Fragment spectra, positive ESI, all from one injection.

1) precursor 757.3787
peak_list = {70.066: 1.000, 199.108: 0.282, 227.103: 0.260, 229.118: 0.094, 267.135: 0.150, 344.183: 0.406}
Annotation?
No annotation. RT = 485 s

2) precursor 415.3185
peak_list = {71.086: 0.034, 86.097: (0.101, "C5H12N+"), 98.097: (0.131, "C6H12N+"), 140.107: (0.190, "C8H14NO+"), 158.118: (1.000, "C8H16NO2+"), 270.243: (0.968, "C16H32NO2+"), 303.193: (0.046, "C14H27N2O5+"), 415.318: (0.400, "C22H43N2O5+ (precursor)")}
Which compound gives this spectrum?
Ion C22H43N2O5+, likely [M+H]+ of C22H42N2O5; structure open. Likely class: Carboxylic acids and derivatives. RT = 491 s

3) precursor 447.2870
peak_list = {70.066: (0.197, "C4H8N+"), 82.066: 0.039, 142.087: (0.619, "C7H12NO2+"), 254.212: (1.000, "C15H28NO2+"), 275.140: (0.185, "C15H19N2O3+"), 447.288: (0.202, "C25H39N2O5+ (precursor)")}
Which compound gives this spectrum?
Ion C25H39N2O5+, likely [M+H]+ of C25H38N2O5; structure open. RT = 511 s

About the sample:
Source: Akkermansia muciniphila
Mass spectrometer: Q Exactive
Preparation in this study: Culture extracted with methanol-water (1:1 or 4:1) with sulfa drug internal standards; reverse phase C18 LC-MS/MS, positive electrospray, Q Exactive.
This injection: method: C18 reverse phase, positive ESI, Q Exactive; extract: methanol-water 4:1; treatment: no chemical mixture (control); strain: ATCC BAA-835; time: 24 h
Study: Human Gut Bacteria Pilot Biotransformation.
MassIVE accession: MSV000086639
